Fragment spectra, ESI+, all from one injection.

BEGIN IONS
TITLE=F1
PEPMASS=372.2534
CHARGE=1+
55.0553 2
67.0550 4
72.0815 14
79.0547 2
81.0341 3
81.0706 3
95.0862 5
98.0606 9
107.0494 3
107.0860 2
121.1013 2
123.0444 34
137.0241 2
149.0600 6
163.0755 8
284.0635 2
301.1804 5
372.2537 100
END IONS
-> Likely formula C23H33NO3 ([M+H]+, ion C23H34NO3+). Likely class: Phenols. Observed at 5.1 min.
Chance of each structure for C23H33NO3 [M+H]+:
- 17% O=C(C=CC=CCCCCCCCCc1ccc(O)c(O)c1)N1CCCC1 (in silico)
- 83% none of these
Annotated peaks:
- m/z 372.2537 C23H34NO3+ (precursor)
- m/z 301.1804 C19H25O3+ (C4H9N lost)
- m/z 163.0755 C10H11O2+
- m/z 149.0600 C9H9O2+
- m/z 137.0241 C7H5O3+
- m/z 123.0444 C7H7O2+
- m/z 121.1013 C9H13+
- m/z 107.0860 C8H11+
- m/z 107.0494 C7H7O+
- m/z 98.0606 C5H8NO+
- m/z 95.0862 C7H11+
- m/z 81.0706 C6H9+
- m/z 81.0341 C5H5O+
- m/z 79.0547 C6H7+
- m/z 72.0815 C4H10N+
- m/z 67.0550 C5H7+
- m/z 55.0553 C4H7+

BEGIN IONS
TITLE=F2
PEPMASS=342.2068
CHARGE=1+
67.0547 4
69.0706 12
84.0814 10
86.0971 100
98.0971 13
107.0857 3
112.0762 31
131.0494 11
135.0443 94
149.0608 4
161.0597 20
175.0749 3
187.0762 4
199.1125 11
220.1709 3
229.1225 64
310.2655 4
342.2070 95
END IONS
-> C21H27NO3, seen as [M+H]+. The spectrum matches Pipernonaline, O=C(C=CCCCCC=Cc1ccc2c(c1)OCO2)N1CCCCC1 (MSI level 2). Observed at 5.4 min.
Annotated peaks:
- m/z 342.2070 C21H28NO3+ (precursor)
- m/z 229.1225 C15H17O2+ (*C=CCCCCC=Cc1ccc2c(c1)OCO2)
- m/z 220.1709 C14H22NO+ (*C=CCCCCC=CC(=O)N1CCCCC1)
- m/z 199.1125 C14H15O+ (C7H13NO2 lost)
- m/z 187.0762 C12H11O2+ (C9H17NO lost)
- m/z 161.0597 C10H9O2+ (*CC=Cc1ccc2c(c1)OCO2)
- m/z 149.0608 C9H9O2+ (*C=Cc1ccc2c(c1)OCO2)
- m/z 135.0443 C8H7O2+
- m/z 131.0494 C9H7O+
- m/z 112.0762 C6H10NO+ (*C(=O)N1CCCCC1)
- m/z 107.0857 C8H11+
- m/z 98.0971 C6H12N+
- m/z 86.0971 C5H12N+ (*N1CCCCC1)
- m/z 84.0814 C5H10N+ tetrahydropyridinium (piperidine type)
- m/z 69.0706 C5H9+
- m/z 67.0547 C5H7+

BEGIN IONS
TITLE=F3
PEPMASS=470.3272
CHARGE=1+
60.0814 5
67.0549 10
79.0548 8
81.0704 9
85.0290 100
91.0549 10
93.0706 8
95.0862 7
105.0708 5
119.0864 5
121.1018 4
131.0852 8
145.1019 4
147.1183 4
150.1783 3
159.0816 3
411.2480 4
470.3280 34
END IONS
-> Ion formula C29H44NO4+; adduct and structure open. Likely class: Fatty Acyls. Observed at 5.3 min.
Annotated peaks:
- m/z 470.3280 C29H44NO4+ (precursor)
- m/z 131.0852 C10H11+
- m/z 119.0864 C9H11+
- m/z 105.0708 C8H9+
- m/z 95.0862 C7H11+
- m/z 93.0706 C7H9+
- m/z 91.0549 C7H7+
- m/z 85.0290 C4H5O2+
- m/z 81.0704 C6H9+
- m/z 79.0548 C6H7+
- m/z 67.0549 C5H7+
- m/z 60.0814 C3H10N+

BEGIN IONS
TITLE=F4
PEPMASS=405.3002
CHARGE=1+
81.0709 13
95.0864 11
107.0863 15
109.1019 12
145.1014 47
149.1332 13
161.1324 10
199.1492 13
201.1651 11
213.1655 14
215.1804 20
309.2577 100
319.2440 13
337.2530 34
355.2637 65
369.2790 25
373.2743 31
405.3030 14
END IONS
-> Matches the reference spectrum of methyl (3alpha)-3-hydroxy-12-oxocholan-24-oate. Formula C25H40O4, ion [M+H]+, structure COC(=O)CCC(C)C1CCC2C3CCC4CC(O)CCC4(C)C3CC(=O)C12C. Observed at 5.4 min.
Annotated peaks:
- m/z 405.3030 C25H41O4+ (precursor)
- m/z 373.2743 C24H37O3+ (CH4O lost)
- m/z 369.2790 C25H37O2+ (2 H2O lost)
- m/z 355.2637 C24H35O2+ (CH6O2 lost)
- m/z 337.2530 C24H33O+ (CH8O3 lost)
- m/z 319.2440 C24H31+ (CH10O4 lost)
- m/z 309.2577 C23H33+ (C2H8O4 lost)
- m/z 215.1804 C16H23+ (C9H18O4 lost)
- m/z 201.1651 C15H21+
- m/z 199.1492 C15H19+
- m/z 161.1324 C12H17+
- m/z 149.1332 C11H17+
- m/z 145.1014 C11H13+
- m/z 109.1019 C8H13+
- m/z 107.0863 C8H11+
- m/z 95.0864 C7H11+
- m/z 81.0709 C6H9+

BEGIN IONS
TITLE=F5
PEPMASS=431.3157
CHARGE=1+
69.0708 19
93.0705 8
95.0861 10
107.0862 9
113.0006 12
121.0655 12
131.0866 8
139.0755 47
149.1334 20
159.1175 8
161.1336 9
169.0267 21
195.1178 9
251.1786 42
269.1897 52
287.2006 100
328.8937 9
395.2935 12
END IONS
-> [M+H]+, C27H42O4, C1CC2(C)C(CC3OC4(CCC(C)CO4)C(C)C32)C2CC=C3CC(O)CC(O)C3(C)C12, Ruscogenin [level 2] Isomers are not excluded. Observed at 5.6 min.
Annotated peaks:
- m/z 287.2006 C19H27O2+ (C8H16O2 lost)
- m/z 269.1897 C19H25O+ (C8H18O3 lost)
- m/z 195.1178 C15H15+
- m/z 149.1334 C11H17+
- m/z 139.0755 C8H11O2+
- m/z 121.0655 C8H9O+
- m/z 95.0861 C7H11+
- m/z 93.0705 C7H9+
- m/z 69.0708 C5H9+

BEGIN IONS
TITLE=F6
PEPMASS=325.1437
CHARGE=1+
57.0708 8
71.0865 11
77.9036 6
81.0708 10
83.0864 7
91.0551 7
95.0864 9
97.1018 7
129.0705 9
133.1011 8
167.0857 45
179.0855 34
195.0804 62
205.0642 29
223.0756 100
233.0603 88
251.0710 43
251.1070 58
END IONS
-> Likely formula C20H20O4 ([M+H]+, ion C20H21O4+). Observed at 5.4 min.
Chance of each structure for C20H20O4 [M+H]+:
- 34% diethyl (E)-2,3-diphenylbut-2-enedioate, CCOC(=O)C(=C(C(=O)OCC)c1ccccc1)c1ccccc1
- 66% none of these
Annotated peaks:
- m/z 251.1070 C17H15O2+ (C3H6O2 lost)
- m/z 251.0710 C16H11O3+ (C4H10O lost)
- m/z 223.0756 C15H11O2+ (C5H10O2 lost)
- m/z 195.0804 C14H11O+ (C6H10O3 lost)
- m/z 179.0855 C14H11+ (C6H10O4 lost)
- m/z 167.0857 C13H11+ (C7H10O4 lost)
- m/z 133.1011 C10H13+ (C10H8O4 lost)
- m/z 129.0705 C10H9+ (C10H12O4 lost)
- m/z 97.1018 C7H13+
- m/z 95.0864 C7H11+
- m/z 91.0551 C7H7+
- m/z 83.0864 C6H11+
- m/z 81.0708 C6H9+
- m/z 71.0865 C5H11+
- m/z 57.0708 C4H9+

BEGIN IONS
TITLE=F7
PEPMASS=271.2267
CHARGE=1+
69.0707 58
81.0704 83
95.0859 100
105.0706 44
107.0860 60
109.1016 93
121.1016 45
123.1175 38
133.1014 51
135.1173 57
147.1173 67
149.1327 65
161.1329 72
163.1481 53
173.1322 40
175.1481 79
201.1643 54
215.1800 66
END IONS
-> Ion formula C16H31O3+; adduct and structure open. Observed at 5.4 min.
Annotated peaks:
- m/z 201.1643 C15H21+ (CH10O3 lost)
- m/z 175.1481 C13H19+ (C3H12O3 lost)
- m/z 173.1322 C13H17+ (C3H14O3 lost)
- m/z 149.1327 C11H17+ (C5H14O3 lost)
- m/z 147.1173 C11H15+ (C5H16O3 lost)
- m/z 135.1173 C10H15+ (C6H16O3 lost)
- m/z 133.1014 C10H13+ (C6H18O3 lost)
- m/z 123.1175 C9H15+ (C7H16O3 lost)
- m/z 121.1016 C9H13+ (C7H18O3 lost)
- m/z 109.1016 C8H13+ (C8H18O3 lost)
- m/z 107.0860 C8H11+ (C8H20O3 lost)
- m/z 105.0706 C8H9+ (C8H22O3 lost)
- m/z 95.0859 C7H11+ (C9H20O3 lost)
- m/z 81.0704 C6H9+ (C10H22O3 lost)
- m/z 69.0707 C5H9+

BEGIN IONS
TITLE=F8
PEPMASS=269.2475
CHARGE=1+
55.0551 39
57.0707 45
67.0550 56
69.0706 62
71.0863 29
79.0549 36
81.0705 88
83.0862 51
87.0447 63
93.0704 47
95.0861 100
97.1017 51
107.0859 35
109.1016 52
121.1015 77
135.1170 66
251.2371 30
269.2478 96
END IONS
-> Ion formula C17H33O2+; adduct and structure open. Observed at 5.2 min.
Annotated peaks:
- m/z 269.2478 C17H33O2+ (precursor)
- m/z 251.2371 C17H31O+ (H2O lost)
- m/z 135.1170 C10H15+ (C7H18O2 lost)
- m/z 121.1015 C9H13+ (C8H20O2 lost)
- m/z 109.1016 C8H13+ (C9H20O2 lost)
- m/z 107.0859 C8H11+ (C9H22O2 lost)
- m/z 97.1017 C7H13+ (C10H20O2 lost)
- m/z 95.0861 C7H11+ (C10H22O2 lost)
- m/z 93.0704 C7H9+ (C10H24O2 lost)
- m/z 87.0447 C4H7O2+ (C13H26 lost)
- m/z 83.0862 C6H11+ (C11H22O2 lost)
- m/z 81.0705 C6H9+ (C11H24O2 lost)
- m/z 79.0549 C6H7+ (C11H26O2 lost)
- m/z 71.0863 C5H11+ (C12H22O2 lost)
- m/z 69.0706 C5H9+
- m/z 67.0550 C5H7+
- m/z 57.0707 C4H9+
- m/z 55.0551 C4H7+

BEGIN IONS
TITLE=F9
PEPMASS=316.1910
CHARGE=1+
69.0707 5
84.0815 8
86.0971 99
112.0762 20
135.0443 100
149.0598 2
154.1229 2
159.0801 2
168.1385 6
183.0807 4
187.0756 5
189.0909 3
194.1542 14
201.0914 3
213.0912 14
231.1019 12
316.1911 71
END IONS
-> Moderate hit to piperettine, O=C(CCCCC=Cc1ccc2c(c1)OCO2)N1CCCCC1; C19H25NO3 as [M+H]+. The formula is firmer than the structure. Observed at 5.0 min.
Annotated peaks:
- m/z 316.1911 C19H26NO3+ (precursor)
- m/z 231.1019 C14H15O3+ (C5H11N lost)
- m/z 213.0912 C14H13O2+ (C5H13NO lost)
- m/z 194.1542 C12H20NO+ (C7H6O2 lost)
- m/z 189.0909 C12H13O2+ (C7H13NO lost)
- m/z 187.0756 C12H11O2+ (C7H15NO lost)
- m/z 135.0443 C8H7O2+ (C11H19NO lost)
- m/z 112.0762 C6H10NO+
- m/z 86.0971 C5H12N+
- m/z 84.0815 C5H10N+

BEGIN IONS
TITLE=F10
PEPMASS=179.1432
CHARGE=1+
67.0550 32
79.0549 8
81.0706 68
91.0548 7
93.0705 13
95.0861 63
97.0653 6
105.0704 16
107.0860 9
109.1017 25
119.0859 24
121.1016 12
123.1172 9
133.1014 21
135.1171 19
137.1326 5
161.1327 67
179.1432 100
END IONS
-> Ion formula C12H19O+; adduct and structure open. Observed at 5.5 min.
Annotated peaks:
- m/z 179.1432 C12H19O+ (precursor)
- m/z 161.1327 C12H17+ (H2O lost)
- m/z 137.1326 C10H17+ (C2H2O lost)
- m/z 135.1171 C10H15+ (C2H4O lost)
- m/z 133.1014 C10H13+ (C2H6O lost)
- m/z 123.1172 C9H15+ (C3H4O lost)
- m/z 121.1016 C9H13+ (C3H6O lost)
- m/z 119.0859 C9H11+ (C3H8O lost)
- m/z 109.1017 C8H13+ (C4H6O lost)
- m/z 107.0860 C8H11+ (C4H8O lost)
- m/z 105.0704 C8H9+ (C4H10O lost)
- m/z 97.0653 C6H9O+ (C6H10 lost)
- m/z 95.0861 C7H11+ (C5H8O lost)
- m/z 93.0705 C7H9+ (C5H10O lost)
- m/z 91.0548 C7H7+ (C5H12O lost)
- m/z 81.0706 C6H9+ (C6H10O lost)
- m/z 79.0549 C6H7+ (C6H12O lost)
- m/z 67.0550 C5H7+ (C7H12O lost)

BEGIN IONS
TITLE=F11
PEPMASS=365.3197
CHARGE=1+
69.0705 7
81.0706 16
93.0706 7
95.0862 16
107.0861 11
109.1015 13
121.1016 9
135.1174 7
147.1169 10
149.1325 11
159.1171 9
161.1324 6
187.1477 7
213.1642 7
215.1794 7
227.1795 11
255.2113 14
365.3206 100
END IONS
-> Ion formula C27H41+; adduct and structure open. Observed at 5.0 min.
Annotated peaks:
- m/z 365.3206 C27H41+ (precursor)
- m/z 255.2113 C19H27+ (C8H14 lost)
- m/z 227.1795 C17H23+ (C10H18 lost)
- m/z 215.1794 C16H23+ (C11H18 lost)
- m/z 213.1642 C16H21+ (C11H20 lost)
- m/z 187.1477 C14H19+ (C13H22 lost)
- m/z 161.1324 C12H17+
- m/z 159.1171 C12H15+
- m/z 149.1325 C11H17+
- m/z 147.1169 C11H15+
- m/z 135.1174 C10H15+
- m/z 121.1016 C9H13+
- m/z 109.1015 C8H13+
- m/z 107.0861 C8H11+
- m/z 95.0862 C7H11+
- m/z 93.0706 C7H9+
- m/z 81.0706 C6H9+
- m/z 69.0705 C5H9+

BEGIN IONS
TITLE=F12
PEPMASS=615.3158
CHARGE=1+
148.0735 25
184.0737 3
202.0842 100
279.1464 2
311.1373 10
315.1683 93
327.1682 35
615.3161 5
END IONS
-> Likely formula C33H44N4O6 ([M+Na]+, ion C33H44N4NaO6+). Observed at 5.4 min.
Chance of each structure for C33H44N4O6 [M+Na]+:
- 14% C=CC1=C(C)C(Cc2[nH]c(CC3=C(CCC(=O)O)C(C)C(=CC4NC(=O)C(C)C4CC)N3)c(CCC(=O)O)c2C)NC1=O
- 86% none of these
Annotated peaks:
- m/z 615.3161 C33H44N4NaO6+ (precursor)
- m/z 311.1373 C16H20N2NaO3+
- m/z 202.0842 C10H13NNaO2+
- m/z 148.0735 C7H11NNaO+

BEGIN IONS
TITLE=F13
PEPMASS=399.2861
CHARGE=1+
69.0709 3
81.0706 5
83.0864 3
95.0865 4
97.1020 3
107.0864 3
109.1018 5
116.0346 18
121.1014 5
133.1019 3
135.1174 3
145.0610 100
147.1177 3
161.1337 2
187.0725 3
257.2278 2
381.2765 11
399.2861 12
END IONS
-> Ion formula C21H39N2O5+; adduct and structure open. Observed at 5.1 min.
Annotated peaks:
- m/z 399.2861 C21H39N2O5+ (precursor)
- m/z 381.2765 C21H37N2O4+ (H2O lost)
- m/z 145.0610 C5H9N2O3+
- m/z 121.1014 C9H13+
- m/z 116.0346 C4H6NO3+
- m/z 109.1018 C8H13+
- m/z 81.0706 C6H9+

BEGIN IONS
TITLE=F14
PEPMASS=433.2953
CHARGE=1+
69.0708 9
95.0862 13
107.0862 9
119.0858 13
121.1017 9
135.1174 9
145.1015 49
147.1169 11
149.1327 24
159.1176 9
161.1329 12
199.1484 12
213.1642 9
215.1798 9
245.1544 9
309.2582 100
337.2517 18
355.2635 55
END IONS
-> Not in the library, but it fragments like 12-Ketolithocholic acid (CC(CCC(=O)O)C1CCC2C3CCC4CC(O)CCC4(C)C3CC(=O)C12C) offset by +42.0106 = +C2H2O. (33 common, 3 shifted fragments) Formula C26H40O5, [M+H]+. The scaffold is a hypothesis. Observed at 5.4 min.
Annotated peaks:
- m/z 355.2635 C24H35O2+ (C2H6O3 lost)
- m/z 309.2582 C23H33+ (C3H8O5 lost)
- m/z 245.1544 C16H21O2+ (C10H20O3 lost)
- m/z 215.1798 C16H23+
- m/z 213.1642 C16H21+
- m/z 199.1484 C15H19+
- m/z 161.1329 C12H17+
- m/z 159.1176 C12H15+
- m/z 149.1327 C11H17+
- m/z 147.1169 C11H15+
- m/z 145.1015 C11H13+
- m/z 135.1174 C10H15+
- m/z 121.1017 C9H13+
- m/z 119.0858 C9H11+
- m/z 107.0862 C8H11+
- m/z 95.0862 C7H11+

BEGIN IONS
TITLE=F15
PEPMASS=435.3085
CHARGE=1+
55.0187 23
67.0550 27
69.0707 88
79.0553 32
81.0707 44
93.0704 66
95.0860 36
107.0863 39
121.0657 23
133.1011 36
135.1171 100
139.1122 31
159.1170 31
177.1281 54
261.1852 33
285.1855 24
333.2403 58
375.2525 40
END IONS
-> Ion formula C26H43O5+; adduct and structure open. Observed at 4.9 min.
Annotated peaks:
- m/z 261.1852 C17H25O2+ (C9H18O3 lost)
- m/z 177.1281 C12H17O+
- m/z 159.1170 C12H15+
- m/z 139.1122 C9H15O+
- m/z 135.1171 C10H15+
- m/z 133.1011 C10H13+
- m/z 121.0657 C8H9O+
- m/z 107.0863 C8H11+
- m/z 95.0860 C7H11+
- m/z 93.0704 C7H9+
- m/z 81.0707 C6H9+
- m/z 79.0553 C6H7+
- m/z 69.0707 C5H9+
- m/z 67.0550 C5H7+
- m/z 55.0187 C3H3O+

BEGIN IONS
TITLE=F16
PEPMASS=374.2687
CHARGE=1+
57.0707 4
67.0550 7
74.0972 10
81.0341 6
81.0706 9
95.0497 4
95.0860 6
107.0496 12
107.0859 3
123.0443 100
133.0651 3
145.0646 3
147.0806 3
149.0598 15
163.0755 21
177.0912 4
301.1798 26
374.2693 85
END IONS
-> Ion formula C23H36NO3+; adduct and structure open. Observed at 5.2 min.
Annotated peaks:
- m/z 374.2693 C23H36NO3+ (precursor)
- m/z 301.1798 C19H25O3+ (C4H11N lost)
- m/z 163.0755 C10H11O2+
- m/z 149.0598 C9H9O2+
- m/z 123.0443 C7H7O2+
- m/z 107.0496 C7H7O+
- m/z 95.0860 C7H11+
- m/z 81.0706 C6H9+
- m/z 81.0341 C5H5O+
- m/z 74.0972 C4H12N+
- m/z 67.0550 C5H7+
- m/z 57.0707 C4H9+

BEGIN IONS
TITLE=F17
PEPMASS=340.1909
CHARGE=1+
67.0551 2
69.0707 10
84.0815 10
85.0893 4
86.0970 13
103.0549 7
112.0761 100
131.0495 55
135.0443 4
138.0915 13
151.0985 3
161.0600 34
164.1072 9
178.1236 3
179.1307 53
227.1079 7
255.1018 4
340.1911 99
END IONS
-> Ion formula C21H26NO3+; adduct and structure open. Observed at 5.3 min.
Annotated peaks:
- m/z 340.1911 C21H26NO3+ (precursor)
- m/z 255.1018 C16H15O3+ (C5H11N lost)
- m/z 227.1079 C15H15O2+ (C6H11NO lost)
- m/z 179.1307 C11H17NO+•
- m/z 164.1072 C10H14NO+ (C11H12O2 lost)
- m/z 161.0600 C10H9O2+ (C11H17NO lost)
- m/z 138.0915 C8H12NO+
- m/z 135.0443 C8H7O2+
- m/z 131.0495 C9H7O+
- m/z 112.0761 C6H10NO+
- m/z 103.0549 C8H7+
- m/z 86.0970 C5H12N+
- m/z 84.0815 C5H10N+
- m/z 69.0707 C5H9+

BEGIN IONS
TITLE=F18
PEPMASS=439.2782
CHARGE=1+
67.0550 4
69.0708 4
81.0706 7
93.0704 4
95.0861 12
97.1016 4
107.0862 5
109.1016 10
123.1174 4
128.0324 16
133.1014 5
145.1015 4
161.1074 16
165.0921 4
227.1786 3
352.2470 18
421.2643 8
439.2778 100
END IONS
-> Likely formula C21H40N2O6 ([M+Na]+, ion C21H40N2NaO6+). This ion alone may not settle the call. Observed at 5.1 min.
Annotated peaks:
- m/z 439.2778 C21H40N2NaO6+ (precursor)
- m/z 352.2470 C18H35NNaO4+ (C3H5NO2 lost)
- m/z 165.0921 C10H13O2+
- m/z 161.1074 C10H13N2+
- m/z 145.1015 C11H13+
- m/z 133.1014 C10H13+
- m/z 128.0324 C3H7NNaO3+
- m/z 123.1174 C9H15+
- m/z 109.1016 C8H13+
- m/z 107.0862 C8H11+
- m/z 97.1016 C7H13+
- m/z 95.0861 C7H11+
- m/z 93.0704 C7H9+
- m/z 81.0706 C6H9+
- m/z 69.0708 C5H9+
- m/z 67.0550 C5H7+

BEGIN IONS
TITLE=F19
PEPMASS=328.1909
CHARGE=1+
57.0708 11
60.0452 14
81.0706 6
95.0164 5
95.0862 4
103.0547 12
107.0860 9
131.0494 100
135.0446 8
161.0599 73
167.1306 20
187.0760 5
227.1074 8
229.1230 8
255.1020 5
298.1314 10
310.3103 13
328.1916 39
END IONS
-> Ion formula C20H26NO3+; adduct and structure open. Observed at 5.2 min.
Annotated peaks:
- m/z 328.1916 C20H26NO3+ (precursor)
- m/z 255.1020 C16H15O3+ (C4H11N lost)
- m/z 229.1230 C15H17O2+ (C5H9NO lost)
- m/z 227.1074 C15H15O2+ (C5H11NO lost)
- m/z 187.0760 C12H11O2+ (C8H15NO lost)
- m/z 161.0599 C10H9O2+ (C10H17NO lost)
- m/z 135.0446 C8H7O2+ (C12H19NO lost)
- m/z 131.0494 C9H7O+ (C11H19NO2 lost)
- m/z 107.0860 C8H11+
- m/z 103.0547 C8H7+
- m/z 95.0862 C7H11+
- m/z 81.0706 C6H9+
- m/z 60.0452 C2H6NO+
- m/z 57.0708 C4H9+

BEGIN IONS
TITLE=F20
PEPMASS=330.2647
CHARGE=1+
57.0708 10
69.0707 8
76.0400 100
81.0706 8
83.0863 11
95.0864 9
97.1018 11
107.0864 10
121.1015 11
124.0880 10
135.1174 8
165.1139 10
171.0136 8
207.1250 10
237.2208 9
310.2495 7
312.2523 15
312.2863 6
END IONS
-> [M+H]+ of C18H35NO4. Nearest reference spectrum 3-hydroxyhexadecanoyl glycine, CCCCCCCCCCCCCC(O)CC(=O)NCC(=O)O; the fit is partial, so an isomer is as likely. Chain, branch and double-bond positions are not determined. Observed at 5.4 min.
Annotated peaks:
- m/z 135.1174 C10H15+ (C8H21NO4 lost)
- m/z 121.1015 C9H13+
- m/z 107.0864 C8H11+
- m/z 97.1018 C7H13+
- m/z 95.0864 C7H11+
- m/z 83.0863 C6H11+
- m/z 81.0706 C6H9+
- m/z 76.0400 C2H6NO2+
- m/z 69.0707 C5H9+
- m/z 57.0708 C4H9+

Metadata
Source: Homo sapiens
Mass spectrometer: Q Exactive
Study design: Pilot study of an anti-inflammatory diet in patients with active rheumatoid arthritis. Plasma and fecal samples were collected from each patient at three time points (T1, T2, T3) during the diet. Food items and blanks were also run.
Sample: method: C18 reverse phase, ESI positive, Q Exactive; clinical group: rheumatoid arthritis; extract: methanol-water (1:1); treatment: anti-inflammatory diet; time: visit T1; material: feces
Title: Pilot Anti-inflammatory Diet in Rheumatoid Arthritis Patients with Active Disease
